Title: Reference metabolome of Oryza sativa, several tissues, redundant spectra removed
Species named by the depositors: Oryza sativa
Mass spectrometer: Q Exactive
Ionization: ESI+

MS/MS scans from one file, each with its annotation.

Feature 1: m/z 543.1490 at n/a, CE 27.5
177.054 100 C10H9O3+
145.028 46 C9H5O2+
169.049 21 C8H9O4+
163.039 15 C9H7O3+
345.096 10 C18H17O7+ loss of C9H10O5
117.033 5 C8H5O+
109.029 5 C6H5O2+
99.044 5 C5H7O2+
543.148 4 precursor
127.039 4
81.034 4
149.059 3
303.086 3
Assignment: The ion is C27H27O12+.

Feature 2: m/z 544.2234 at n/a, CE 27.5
364.160 100 C15H26NO9+ loss of C6H12O6
202.107 99 C9H16NO4+
90.055 93 C3H8NO2+
220.117 72 C9H18NO5+
184.097 62 C9H14NO3+
382.170 50 C15H28NO10+ loss of C6H10O5
109.029 43 C6H5O2+
116.034 38 C4H6NO3+
127.039 32 C6H7O3+
328.138 30
124.076 24 C7H10NO+
72.045 24 C3H6NO+
85.029 18 C4H5O2+
97.029 18 C5H5O2+
132.065 16 C5H10NO3+
199.061 14 C9H11O5+
174.113 13 C8H16NO3+
160.097 13 C7H14NO3+
Assignment: C21H38NO15+; most likely C21H37NO15 as [M+H]+. No structure assigned.

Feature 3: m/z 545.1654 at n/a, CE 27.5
207.065 100 C11H11O4+
175.039 74 C10H7O3+
147.044 20 C9H7O2+
119.049 19 C8H7O+
333.097 15 C17H17O7+
177.055 14 C10H9O3+
545.165 9 precursor
145.029 8 C9H5O2+
127.039 6 C6H7O3+
109.029 6 C6H5O2+
91.055 5 C7H7+
Assignment: The ion is C27H29O12+.

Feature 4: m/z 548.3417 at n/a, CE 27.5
81.070 100 C6H9+
95.086 94 C7H11+
263.236 88 C18H31O+
67.055 62 C5H7+
109.101 60 C8H13+
245.226 47 C18H29+
337.272 33
121.101 30 C9H13+
123.117 26 C9H15+
355.284 26 C21H39O4+ loss of C6H11NO6
83.086 25 C6H11+
93.070 24 C7H9+
69.071 24 C5H9+
161.132 22 C12H17+
133.101 22 C10H13+
141.018 21 C6H5O4+
135.116 19 C10H15+
79.055 18 C6H7+
Assignment: C27H50NO10+; most likely C27H46O10 as [M+NH4]+. No structure assigned. Class: Fatty Acyls.
Ranked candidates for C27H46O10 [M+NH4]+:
- CCCCCC=CCC=CCCCCCCCC(=O)OCC(O)COC1OC(C(=O)O)C(O)C(O)C1O 0.20
- something else 0.80

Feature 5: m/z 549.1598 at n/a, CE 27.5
331.081 100 C17H15O7+
549.160 34 precursor
117.055 20 C5H9O3+
316.058 11 C16H12O7+•
57.034 10 C3H5O+
153.018 10 C7H5O4+
405.117 8 C20H21O9+ loss of C6H8O4
315.050 7 C16H11O7+
127.039 6 C6H7O3+
99.045 5 C5H7O2+
103.039 5 C4H7O3+
531.151 4 C26H27O12+ loss of H2O
109.029 3
Assignment: C26H29O13+; most likely C26H28O13 as [M+H]+. No structure assigned. Class: Flavonoids.

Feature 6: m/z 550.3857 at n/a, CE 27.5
184.073 100 C5H15NO4P+
104.107 83 C5H14NO+
550.385 54 precursor
86.097 37 C5H12N+
125.000 16 C2H6O4P+
60.082 12 C3H10N+
532.374 4
Assignment: LPC 20:1, C28H56NO7P, [M+H]+; lysophosphatidylcholine by its class-specific fragments.

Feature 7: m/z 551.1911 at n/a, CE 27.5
151.039 100 C8H7O3+
337.106 55 C20H17O5+
137.060 41 C8H9O2+
325.106 37 C19H17O5+
301.215 31
293.080 27 C18H13O4+
319.094 25
95.050 24 C6H7O+
265.084 24
178.062 19 C10H10O3+•
551.190 18 precursor
305.080 17 C19H13O4+
135.044 17 C8H7O2+
107.049 17 C7H7O+
205.050 17 C11H9O4+
123.044 17 C7H7O2+
277.085 17 C18H13O3+
131.049 16 C9H7O+
Assignment: The ion is C30H31O10+.

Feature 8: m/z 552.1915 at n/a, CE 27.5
124.039 100 C6H6NO2+
268.081 49 C12H14NO6+
106.029 31 C6H4NO+
390.139 24 C16H24NO10+ loss of C6H10O5
85.029 13 C4H5O2+
109.029 11 C6H5O2+
552.190 11 precursor
69.034 7 C4H5O+
81.034 5 C5H5O+
97.029 5 C5H5O2+
250.070 4
127.039 4
Assignment: The ion is C22H34NO15+.

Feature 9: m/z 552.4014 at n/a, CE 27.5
184.073 100 C5H15NO4P+
104.107 80 C5H14NO+
552.401 52 precursor
86.097 33 C5H12N+
125.000 15 C2H6O4P+
60.082 13 C3H10N+
Assignment: [M+H]+ of LPC 20:0, C28H58NO7P (rule-based lipid annotation).

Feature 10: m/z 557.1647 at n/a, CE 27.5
177.054 100 C10H9O3+
145.028 46 C9H5O2+
169.049 15 C8H9O4+
345.096 9 C18H17O7+
109.029 5 C6H5O2+
117.034 5 C8H5O+
81.034 3
99.044 3
127.039 3
Assignment: The ion is C28H29O12+. Class: Cinnamic acids and derivatives.

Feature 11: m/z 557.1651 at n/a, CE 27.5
177.054 100 C10H9O3+
145.028 50 C9H5O2+
169.049 15 C8H9O4+
117.034 7 C8H5O+
345.096 7 C18H17O7+
109.029 5 C6H5O2+
99.045 4
81.034 3
303.086 3
Assignment: The ion is C28H29O12+. Class: Cinnamic acids and derivatives.

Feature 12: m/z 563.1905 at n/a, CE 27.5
381.132 100 C22H21O6+ loss of C9H10O4
147.044 51 C9H7O2+
366.109 24 C21H18O6+•
399.143 21 C22H23O7+ loss of C9H8O3
351.085 17 C20H15O6+
306.087 17
335.090 15 C20H15O5+
321.112 14 C20H17O4+
245.081 14 C14H13O4+
349.107 11 C21H17O5+
167.070 10 C9H11O3+
334.083 10
119.049 9 C8H7O+
350.114 8
563.188 7 precursor
288.078 4
320.103 4
Assignment: The ion is C31H31O10+.

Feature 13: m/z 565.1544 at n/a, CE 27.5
547.144 100 C26H27O13+ loss of H2O
379.080 92
325.070 76 C18H13O6+
295.059 73 C17H11O5+
349.070 67
337.070 67 C19H13O6+
529.133 51 C26H25O12+ loss of 2 H2O
307.060 42 C18H11O5+
499.122 40 C25H23O11+ loss of CH6O3
565.153 36 precursor
445.112 31 C22H21O10+ loss of C4H8O4
403.081 31 C23H15O7+ loss of C3H14O7
469.113 31 C24H21O10+ loss of C2H8O4
391.080 30
457.112 30 C23H21O10+ loss of C3H8O4
351.085 25
409.091 24
481.111 24
Assignment: Isoschaftoside, O=c1cc(-c2ccc(O)cc2)oc2c(C3OC(CO)C(O)C(O)C3O)c(O)c(C3OCC(O)C(O)C3O)c(O)c12 or a close isomer (C26H28O14, [M+H]+). Class: Flavonoids.
Ranked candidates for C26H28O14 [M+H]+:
- Isoschaftoside, O=c1cc(-c2ccc(O)cc2)oc2c(C3OC(CO)C(O)C(O)C3O)c(O)c(C3OCC(O)C(O)C3O)c(O)c12 0.18
- Schaftoside, O=c1cc(-c2ccc(O)cc2)oc2c(C3OCC(O)C(O)C3O)c(O)c(C3OC(CO)C(O)C(O)C3O)c(O)c12 0.15
- something else 0.67

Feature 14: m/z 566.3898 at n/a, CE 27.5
153.127 100 C10H17O+
163.148 79 C12H19+
135.117 71 C10H15+
199.169 62 C12H23O2+
181.159 53 C12H21O+
69.071 43 C5H9+
171.138 43 C10H19O2+
387.310 42 C22H43O5+ loss of C6H13NO5
83.086 40 C6H11+
107.086 35 C8H11+
97.065 34 C6H9O+
81.071 31 C6H9+
97.102 24 C7H13+
217.179 22 C12H25O3+
369.301 22 C22H41O4+ loss of C6H15NO6
95.086 21 C7H11+
93.070 19 C7H9+
111.081 18 C7H11O+
Assignment: C28H56NO10+; most likely C28H52O10 as [M+NH4]+. No structure assigned. Class: Fatty Acyls.
Ranked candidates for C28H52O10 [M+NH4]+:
- CCCCCCCCCC(CC(=O)O)OC(=O)CC(CCCCCCC)OC1OC(CO)C(O)C(O)C1O (in silico) 0.09
- CCCCCCCCCC(CC(=O)OC(CCCCCCC)CC(=O)O)OC1OC(CO)C(O)C(O)C1O (in silico) 0.06
- something else 0.85

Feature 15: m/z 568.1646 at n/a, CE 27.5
124.039 100 C6H6NO2+
268.081 53 C12H14NO6+
106.029 27 C6H4NO+
85.029 11 C4H5O2+
69.034 6 C4H5O+
109.029 5 C6H5O2+
332.084 4 C9H18NO12+
331.082 4
97.029 4
406.117 3
Assignment: C25H30NO14+; most likely C25H29NO14 as [M+H]+. No structure assigned.

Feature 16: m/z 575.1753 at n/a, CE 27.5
207.065 100 C11H11O4+
175.039 70 C10H7O3+
147.044 25 C9H7O2+
119.049 17 C8H7O+
91.055 5 C7H7+
575.176 3 precursor
Assignment: The ion is C28H31O13+.

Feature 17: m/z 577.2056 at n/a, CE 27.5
177.054 100 C10H9O3+
145.028 84 C9H5O2+
383.148 39
117.034 15 C8H5O+
149.059 6 C9H9O2+
351.122 6
137.060 5 C8H9O2+
167.070 4
290.093 4
353.101 4
107.049 4
291.101 4 C19H15O3+
547.192 4
89.039 4 C7H5+
337.107 4
Assignment: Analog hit: 4-(acetyloxy)-2,3-bis[(4-hydroxy-3-methoxyphenyl)methyl]butyl (2E)-3-(4-hydroxy-3-methoxyphenyl)prop-2-enoate | COc1cc(C=CC(=O)OCC(Cc2ccc(O)c(OC)c2)C(COC(C)=O)Cc2ccc(O)c(OC)c2)ccc1O | [M+H]+ | delta -4.0313 | -H4. Ion C32H33O10+, neutral C32H32O10. Suggests four fewer hydrogens (two more double bonds or rings). The formula is firmer than the structure.

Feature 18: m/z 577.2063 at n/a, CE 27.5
177.054 100 C10H9O3+
145.028 90 C9H5O2+
383.148 52
117.034 17 C8H5O+
149.060 8 C9H9O2+
167.070 6
107.049 6
137.060 5 C8H9O2+
353.102 5
291.102 5 C19H15O3+
351.124 5
308.105 4
368.126 4
231.101 4
337.106 4
89.039 4 C7H5+
293.080 4
248.082 4
Assignment: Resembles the [M+H]+ spectrum of 4-(acetyloxy)-2,3-bis[(4-hydroxy-3-methoxyphenyl)methyl]butyl (2E)-3-(4-hydroxy-3-methoxyphenyl)prop-2-enoate (COc1cc(C=CC(=O)OCC(Cc2ccc(O)c(OC)c2)C(COC(C)=O)Cc2ccc(O)c(OC)c2)ccc1O, m/z 581.2381); the precursor differs by -H4. Ion C32H33O10+, neutral C32H32O10. The link is tentative.

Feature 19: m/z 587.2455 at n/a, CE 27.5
587.245 100 precursor
543.255 41 C28H40NaO9+ loss of CO2
289.053 15 C9H14NaO9+
245.063 14 C8H14NaO7+
501.243 13
203.053 8 C6H12NaO6+
367.187 3 C21H28NaO4+
81.070 3 C6H9+
95.086 2 C7H11+
339.194 2
157.089 2
384.382 2
436.256 2
288.241 2
147.044 1
250.727 1
Assignment: C29H40NaO11+; most likely C29H40O11 as [M+Na]+. No structure assigned.

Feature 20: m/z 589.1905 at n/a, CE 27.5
137.059 100 C8H9O2+
311.127 34 C19H19O4+
175.075 30 C11H11O2+
251.106 23
323.127 20 C20H19O4+
85.029 17 C4H5O2+
161.059 17 C10H9O2+
291.101 16 C19H15O3+
187.075 13 C12H11O2+
127.039 12 C6H7O3+
279.100 12
87.008 9 C3H3O3+
81.034 8 C5H5O+
219.080 8 C16H11O+
109.029 8 C6H5O2+
199.075 7 C13H11O2+
247.075 7 C17H11O2+
69.034 7 C4H5O+
Assignment: The ion is C29H33O13+.
